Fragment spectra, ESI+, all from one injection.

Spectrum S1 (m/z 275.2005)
(91.0545, 150) "C7H7+",(93.0700, 143) "C7H9+",(131.0856, 195) "C10H11+",(133.1013, 131) "C10H13+",(145.1011, 250) "C11H13+",(159.0802, 146) "C11H11O+",(159.1163, 173),(247.2046, 156),(257.1899, 275) "C18H25O+ loss of H2O",(275.2006, 999) "C18H27O2+ precursor"
ID: The ion is C18H27O2+. Confidence 1.00. RT = 453 s

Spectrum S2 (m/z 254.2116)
(67.0549, 490) "C5H7+",(69.0705, 720) "C5H9+",(81.0705, 546) "C6H9+",(83.0860, 484) "C6H11+",(95.0860, 999) "C7H11+",(97.1015, 422) "C7H13+",(109.1017, 657) "C8H13+",(121.1013, 507) "C9H13+",(208.2063, 825) "C14H26N+ loss of CH2O2",(254.2125, 953) "C15H28NO2+ precursor"
ID: The ion is C15H28NO2+. Confidence 0.99. RT = 492 s

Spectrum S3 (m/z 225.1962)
(61.0403, 135),(83.0860, 136) "C6H11+",(100.1125, 543) "C6H14N+",(143.1178, 154) "C7H15N2O+ loss of C6H10",(201.9727, 51),(225.1964, 999) "C13H25N2O+ precursor"
ID: Dicyclohexylurea, O=C(NC1CCCCC1)NC1CCCCC1; C13H24N2O, [M+H]+. No standard was run. Class: Organic carbonic acids and derivatives. Confidence 0.98. RT = 474 s.
Ranked candidates for C13H24N2O [M+H]+: Dicyclohexylurea, O=C(NC1CCCCC1)NC1CCCCC1 98%; something else 2%

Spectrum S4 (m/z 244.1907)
(81.0706, 227) "C6H9+",(83.0861, 227) "C6H11+",(95.0859, 160) "C7H11+",(97.1016, 139) "C7H13+",(107.0857, 110) "C8H11+",(121.1015, 108) "C9H13+",(163.1482, 270) "C12H19+ loss of CH7NO3",(180.1747, 462) "C12H22N+ loss of CH2O2 + H2O",(181.1593, 101) "C12H21O+ loss of CH5NO2",(226.1801, 999) "C13H24NO2+ loss of H2O"
ID: Likely formula C13H25NO3 ([M+H]+, ion C13H26NO3+). Class: Fatty Acyls. Confidence 0.98. RT = 404 s.
Ranked candidates for C13H25NO3 [M+H]+: 13-amino-13-oxotridecanoic acid, NC(=O)CCCCCCCCCCCC(=O)O (in silico) 21%; something else 79%

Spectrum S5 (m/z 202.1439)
(55.0550, 134) "C4H7+",(83.0861, 232) "C6H11+",(97.1017, 547) "C7H13+",(107.0860, 383) "C8H11+ loss of C2H9NO3",(124.1124, 118) "C8H14N+ loss of C2H6O3",(125.0963, 655) "C8H13O+ loss of C2H7NO2",(135.0806, 250) "C9H11O+ loss of CH9NO2",(142.1227, 179) "C8H16NO+ loss of C2H4O2",(153.0910, 226) "C9H13O2+ loss of CH7NO",(170.1177, 999) "C9H16NO2+ loss of CH4O"
ID: Likely formula C10H19NO3 ([M+H]+, ion C10H20NO3+). Class: Fatty Acyls. Confidence 0.99. RT = 287 s.
Ranked candidates for C10H19NO3 [M+H]+: methyl 9-amino-9-oxononanoate, COC(=O)CCCCCCCC(N)=O 42%; 10-amino-10-oxodecanoic acid, NC(=O)CCCCCCCCC(=O)O 3%; 8-amino-3,6-dimethyl-8-oxooctanoic acid, CC(CCC(C)CC(=O)O)CC(N)=O 3%; something else 52%

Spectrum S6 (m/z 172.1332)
(67.0548, 702) "C5H7+",(83.0860, 84) "C6H11+ loss of C3H7NO2",(89.9403, 209),(95.0860, 70) "C7H11+ loss of C2H7NO2",(107.9507, 153),(109.1015, 999) "C8H13+ loss of CH5NO2",(119.0858, 70) "C9H11+ loss of 2 H2O + NH3",(125.9612, 120),(130.9665, 239),(148.9770, 639)
ID: Likely formula C9H14O2 ([M+NH4]+, ion C9H18NO2+). Confidence 0.91. RT = 379 s

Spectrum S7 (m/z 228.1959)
(55.0549, 183) "C4H7+",(67.0549, 331) "C5H7+",(69.0706, 199) "C5H9+",(81.0704, 451) "C6H9+",(83.0861, 394) "C6H11+",(95.0860, 999) "C7H11+",(97.1015, 207) "C7H13+",(109.1015, 554) "C8H13+",(175.1481, 369) "C13H19+ loss of 2 H2O + NH3",(193.1589, 146) "C13H21O+ loss of H2O + NH3"
ID: The ion is C13H26NO2+. Class: Fatty Acyls. Confidence 1.00. RT = 451 s

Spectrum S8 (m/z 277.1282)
(105.0185, 81) "C3H5O4+",(115.0393, 80) "C5H7O3+",(129.0184, 129) "C5H5O4+",(133.0497, 261) "C5H9O4+",(139.0025, 57),(157.0137, 40),(157.0496, 999) "C7H9O4+",(219.1739, 27)
ID: Level 2: Triethyl citrate | C12H20O7 | [M+H]+ | CCOC(=O)CC(O)(CC(=O)OCC)C(=O)OCC. Belongs to Organic acids and derivatives / Carboxylic acids and derivatives. RT = 358 s

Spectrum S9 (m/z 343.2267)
(115.0755, 156) "C6H11O2+",(169.1012, 999) "C13H13+",(177.1274, 359) "C12H17O+",(183.1165, 162) "C14H15+",(223.1463, 212),(225.1637, 751) "C17H21+",(241.1582, 224),(279.2110, 229) "C21H27+ loss of CH2O2 + H2O",(297.2208, 873),(325.2149, 155)
ID: The ion is C22H31O3+. Confidence 1.00. RT = 452 s

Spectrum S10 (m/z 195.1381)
(57.0706, 960) "C4H9+",(95.0859, 319) "C7H11+",(107.0859, 203) "C8H11+ loss of C4H8O2",(109.1014, 999) "C8H13+ loss of C4H6O2",(111.0808, 491) "C7H11O+ loss of C5H8O",(125.0962, 220) "C8H13O+ loss of C4H6O",(139.0753, 250) "C8H11O2+ loss of C4H8",(149.1326, 565) "C11H17+ loss of CH2O2",(167.1431, 539) "C11H19O+ loss of CO",(195.1390, 189) "C12H19O2+ precursor"
ID: The ion is C12H19O2+. Confidence 1.00. RT = 463 s

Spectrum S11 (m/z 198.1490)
(67.0549, 225) "C5H7+",(69.0705, 958) "C5H9+",(81.0704, 229) "C6H9+",(93.0703, 354) "C7H9+",(97.0653, 300) "C6H9O+",(107.0859, 368) "C8H11+ loss of C3H9NO2",(135.1170, 999) "C10H15+ loss of CH5NO2",(152.1434, 791) "C10H18N+ loss of CH2O2",(153.1274, 426) "C10H17O+ loss of CH3NO",(198.1489, 855) "C11H20NO2+ precursor"
ID: The ion is C11H20NO2+. Confidence 1.00. RT = 308 s

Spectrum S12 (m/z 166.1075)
(56.0501, 90) "C3H6N+",(74.0606, 81) "C3H8NO+ loss of C3H8O3",(115.9644, 90),(118.0865, 771) "C5H12NO2+ loss of CH4O2",(137.9868, 61),(138.0805, 108),(142.9669, 273),(142.9788, 101),(156.9574, 77),(166.1076, 999) "C6H16NO4+ precursor"
ID: The ion is C6H16NO4+. Confidence 1.00. RT = 312 s.
Ranked candidates for C6H15NO4 [M+H]+: 2-hydroxy-N,N-bis(2-hydroxyethyl)ethanamine oxide, [O-][N+](CCO)(CCO)CCO 45%; something else 55%

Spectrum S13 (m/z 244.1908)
(69.0706, 161) "C5H9+",(81.0704, 142) "C6H9+",(83.0861, 222) "C6H11+",(93.0703, 141) "C7H9+",(107.0860, 91) "C8H11+",(149.1326, 484) "C11H17+ loss of C2H9NO3",(159.1170, 91) "C12H15+ loss of CH11NO3",(166.1591, 284) "C11H20N+ loss of C2H6O3",(167.1432, 214) "C11H19O+ loss of C2H7NO2",(212.1646, 999) "C12H22NO2+ loss of CH4O"
ID: Likely formula C13H25NO3 ([M+H]+, ion C13H26NO3+). Class: Fatty Acyls. Confidence 0.99. RT = 456 s

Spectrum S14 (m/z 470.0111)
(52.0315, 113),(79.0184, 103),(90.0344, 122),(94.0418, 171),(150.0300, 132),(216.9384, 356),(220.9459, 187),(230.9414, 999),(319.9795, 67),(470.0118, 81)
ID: [M]+, C19H13IN5O2, O=[N+]([O-])c1ccc(-[n+]2nc(-c3ccccc3)nn2-c2ccc(I)cc2)cc1, Iodonitrotetrazolium [level 2]. Compound class: Organoheterocyclic compounds > Azoles. RT = 393 s

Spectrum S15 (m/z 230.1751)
(69.0705, 312) "C5H9+",(93.0702, 119) "C7H9+",(95.0861, 107) "C7H11+",(97.0651, 149) "C6H9O+",(107.0859, 131) "C8H11+",(135.1169, 586) "C10H15+ loss of C2H9NO3",(152.1438, 292) "C10H18N+ loss of C2H6O3",(153.1272, 337) "C10H17O+ loss of C2H7NO2",(170.1541, 113) "C10H20NO+ loss of C2H4O2",(198.1488, 999) "C11H20NO2+ loss of CH4O"
ID: Likely formula C12H23NO3 ([M+H]+, ion C12H24NO3+). Class: Fatty Acyls. Confidence 0.98. RT = 403 s

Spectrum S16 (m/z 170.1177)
(55.0550, 496) "C4H7+",(67.0549, 270) "C5H7+",(79.0548, 393) "C6H7+ loss of C3H9NO2",(83.0861, 879) "C6H11+ loss of C3H5NO2",(97.1016, 999) "C7H13+ loss of C2H3NO2",(107.0859, 749) "C8H11+ loss of CH5NO2",(124.1123, 391) "C8H14N+ loss of CH2O2",(125.0963, 779) "C8H13O+ loss of CH3NO",(135.0806, 289) "C9H11O+ loss of H2O + NH3",(170.1179, 354) "C9H16NO2+ precursor"
ID: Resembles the [M+H-H2O]+ spectrum of Azelaic acid (O=C(O)CCCCCCCC(=O)O, m/z 171.1016); the precursor differs by +HN -O. Ion formula C9H16NO2+. Treat the relationship as a lead only. RT = 287 s

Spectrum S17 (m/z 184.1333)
(69.0705, 519) "C5H9+",(81.0704, 335) "C6H9+",(93.0704, 622) "C7H9+ loss of C3H9NO2",(97.0655, 247) "C6H9O+ loss of C4H9NO",(97.1016, 621) "C7H13+ loss of C3H5NO2",(121.1012, 999) "C9H13+ loss of CH5NO2",(138.1278, 468) "C9H16N+ loss of CH2O2",(139.1118, 625) "C9H15O+ loss of CH3NO",(156.1384, 238) "C9H18NO+ loss of CO",(184.1332, 595) "C10H18NO2+ precursor"
ID: The ion is C10H18NO2+. Confidence 1.00. RT = 347 s

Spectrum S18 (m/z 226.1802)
(69.0705, 308) "C5H9+",(81.0704, 558) "C6H9+",(83.0861, 683) "C6H11+",(95.0860, 517) "C7H11+",(97.1016, 429) "C7H13+",(107.0859, 376) "C8H11+",(121.1014, 355) "C9H13+",(163.1482, 535) "C12H19+ loss of CH5NO2",(180.1746, 999) "C12H22N+ loss of CH2O2",(226.1801, 922) "C13H24NO2+ precursor"
ID: The ion is C13H24NO2+. Confidence 1.00. RT = 404 s.
Ranked candidates: 13-amino-13-oxotridecanoic acid, NC(=O)CCCCCCCCCCCC(=O)O as [M+H-H2O]+ (in silico) 9%; azacyclotetradecane-2,14-dione, O=C1CCCCCCCCCCCC(=O)N1 as [M+H]+ 3%; 12-(methylamino)-12-oxododecanoic acid, CNC(=O)CCCCCCCCCCC(=O)O as [M+H-H2O]+ 3%; something else 85%

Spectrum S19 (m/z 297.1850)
(131.0851, 91) "C10H11+",(145.1013, 730) "C11H13+",(157.1015, 77) "C12H13+",(195.1165, 259) "C15H15+",(209.1320, 136),(236.1564, 291) "C18H20+•",(251.1799, 367) "C19H23+ loss of CH2O2",(282.1603, 281),(283.0304, 110),(297.1849, 999) "C20H25O2+ precursor"
ID: The ion is C20H25O2+. Class: Prenol lipids. Confidence 1.00. RT = 435 s

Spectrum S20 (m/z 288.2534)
(57.0706, 73),(70.0658, 166) "C4H8N+",(71.0861, 36) "C5H11+",(73.0291, 39),(88.0762, 999) "C4H10NO+",(106.0866, 277) "C4H12NO2+",(116.0714, 28),(220.0708, 57),(227.2006, 404) "C14H27O2+ loss of C2H7NO",(288.2540, 136) "C16H34NO3+ precursor"
ID: [M+H]+ of Lauryl diethanolamide (C16H33NO3); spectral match. CCCCCCCCCCCC(=O)N(CCO)CCO Chain isomers are possible. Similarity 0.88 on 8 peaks. RT = 447 s

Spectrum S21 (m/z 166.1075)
(74.0606, 80) "C3H8NO+ loss of C3H8O3",(114.9711, 87),(115.9642, 95),(118.0865, 754) "C5H12NO2+ loss of CH4O2",(137.9872, 87),(142.9670, 276),(142.9786, 94),(148.0398, 75),(156.9574, 97),(166.1075, 999) "C6H16NO4+ precursor"
ID: The ion is C6H16NO4+. Confidence 1.00. RT = 288 s.
Ranked candidates for C6H15NO4 [M+H]+: 2-hydroxy-N,N-bis(2-hydroxyethyl)ethanamine oxide, [O-][N+](CCO)(CCO)CCO 45%; something else 55%

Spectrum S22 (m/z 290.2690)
(56.0502, 112) "C3H6N+",(57.0705, 79) "C4H9+",(58.0658, 102) "C3H8N+",(60.0452, 60) "C2H6NO+",(74.0607, 143) "C3H8NO+",(88.0762, 213) "C4H10NO+",(118.0862, 61) "C5H12NO2+",(122.0814, 110) "C4H12NO3+",(242.2478, 696) "C15H32NO+ loss of CH4O2",(290.2689, 999) "C16H36NO3+ precursor"
ID: Likely formula C16H35NO3 ([M+H]+, ion C16H36NO3+). Class: Organonitrogen compounds. Confidence 0.90. RT = 427 s.
Ranked candidates for C16H35NO3 [M+H]+: N,N-bis(2-hydroxyethyl)dodecan-1-amine oxide, CCCCCCCCCCCC[N+]([O-])(CCO)CCO 49%; something else 51%

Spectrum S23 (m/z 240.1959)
(69.0706, 700) "C5H9+",(81.0705, 597) "C6H9+",(83.0861, 519) "C6H11+",(95.0861, 970) "C7H11+",(97.1016, 509) "C7H13+",(121.1015, 537) "C9H13+",(138.1275, 342) "C9H16N+",(177.1635, 490) "C13H21+ loss of CH5NO2",(194.1907, 935) "C13H24N+ loss of CH2O2",(240.1963, 999) "C14H26NO2+ precursor"
ID: The ion is C14H26NO2+. Confidence 1.00. RT = 449 s.
Ranked candidates: 14-amino-14-oxotetradecanoic acid, NC(=O)CCCCCCCCCCCCC(=O)O as [M+H-H2O]+ (in silico) 11%; azacyclopentadecane-2,15-dione, O=C1CCCCCCCCCCCCC(=O)N1 as [M+H]+ 9%; 13-cyanotridecanoic acid, N#CCCCCCCCCCCCCC(=O)O as [M+H]+ 5%; something else 75%

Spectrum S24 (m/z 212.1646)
(67.0549, 257) "C5H7+",(69.0705, 638) "C5H9+",(81.0705, 481) "C6H9+",(83.0861, 830) "C6H11+",(93.0704, 428) "C7H9+",(107.0859, 340) "C8H11+",(149.1326, 839) "C11H17+ loss of CH5NO2",(166.1590, 999) "C11H20N+ loss of CH2O2",(167.1430, 264) "C11H19O+ loss of CH3NO",(212.1643, 993) "C12H22NO2+ precursor"
ID: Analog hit: Dodecanedioic acid | O=C(O)CCCCCCCCCCC(=O)O | [M+H-H2O]+ | delta -0.9840 | +HN -O. Ion formula C12H22NO2+. Reads as O replaced by NH (such as acid to amide). The scaffold is a hypothesis. RT = 456 s

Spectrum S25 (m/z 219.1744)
(72.9328, 15),(119.0856, 17) "C9H11+",(121.1021, 24) "C9H13+ loss of C6H10O",(161.1328, 19) "C12H17+ loss of C3H6O",(172.9929, 42),(195.9435, 28),(196.0091, 41),(203.1430, 267) "C14H19O+ loss of CH4",(216.7745, 123),(219.1744, 999) "C15H23O+ precursor"
ID: The ion is C15H23O+. Confidence 0.93. RT = 362 s

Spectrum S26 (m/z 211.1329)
(71.0497, 147) "C4H7O+",(95.0862, 51) "C7H11+",(111.0444, 208) "C6H7O2+",(123.0807, 999) "C8H11O+ loss of C4H8O2",(125.0963, 133) "C8H13O+ loss of C4H6O2",(151.1119, 112) "C10H15O+ loss of C2H4O2",(153.0910, 796) "C9H13O2+ loss of C3H6O",(165.1272, 84) "C11H17O+ loss of CH2O2",(193.1230, 68) "C12H17O2+ loss of H2O",(211.1329, 837) "C12H19O3+ precursor"
ID: The ion is C12H19O3+. Confidence 1.00. RT = 367 s

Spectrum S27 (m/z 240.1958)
(67.0548, 340) "C5H7+",(79.0548, 115) "C6H7+",(81.0704, 575) "C6H9+",(83.0862, 115) "C6H11+",(93.0703, 183) "C7H9+",(95.0860, 999) "C7H11+",(107.0861, 165) "C8H11+",(109.1016, 253) "C8H13+",(121.1012, 294) "C9H13+",(135.1171, 107) "C10H15+"
ID: The ion is C14H26NO2+. Confidence 0.99. RT = 472 s

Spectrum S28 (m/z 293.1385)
(74.0970, 114),(101.0600, 86) "C5H9O2+",(107.0860, 454) "C8H11+",(109.1017, 138) "C8H13+",(125.0965, 75) "C8H13O+",(135.0800, 351) "C9H11O+",(153.0912, 999) "C9H13O2+",(229.1229, 103) "C15H17O2+ loss of CH2O2 + H2O",(257.1180, 112) "C16H17O3+ loss of 2 H2O",(293.1389, 131) "C16H21O5+ precursor"
ID: Likely formula C16H20O5 ([M+H]+, ion C16H21O5+). Confidence 0.90. RT = 331 s

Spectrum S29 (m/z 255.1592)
(57.0706, 209) "C4H9+",(95.0861, 101) "C7H11+",(109.1015, 266) "C8H13+",(137.0961, 112) "C9H13O+",(139.0754, 210) "C8H11O2+",(149.1325, 188) "C11H17+",(151.1481, 197) "C11H19+",(167.1430, 136) "C11H19O+ loss of C3H4O3",(191.1426, 67),(195.1380, 999) "C12H19O2+ loss of C2H4O2"
ID: Likely formula C14H22O4 ([M+H]+, ion C14H23O4+). Confidence 0.91. RT = 462 s

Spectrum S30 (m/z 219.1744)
(121.1015, 47) "C9H13+ loss of C6H10O",(172.9930, 51),(203.1431, 370) "C14H19O+ loss of CH4",(219.1746, 999) "C15H23O+ precursor"
ID: The ion is C15H23O+. Confidence 0.99. RT = 482 s.
Ranked candidates for C15H22O [M+H]+: CC=CC1CC=C2C(CCC(C)C2C=O)C1 37%; 2,2,3,4,5,6,7-heptamethyl-4H-1-benzofuran, CC1=C2OC(C)(C)C(C)=C2C(C)C(C)=C1C 9%; 2-[1-methyl-2,4-bis(prop-1-en-2-yl)cyclohexyl]ethenone, C=C(C)C1CCC(C)(C=C=O)C(C(=C)C)C1 7%; something else 47%

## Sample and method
Instrument: Q Exactive HF
Study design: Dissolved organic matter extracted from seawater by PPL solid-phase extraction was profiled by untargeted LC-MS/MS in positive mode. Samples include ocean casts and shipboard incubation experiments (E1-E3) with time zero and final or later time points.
Run type: blank
Method: LC-MS/MS positive mode, Q Exactive HF
Project: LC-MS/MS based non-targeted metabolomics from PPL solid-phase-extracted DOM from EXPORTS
Tags: DOM, LC-MS/MS
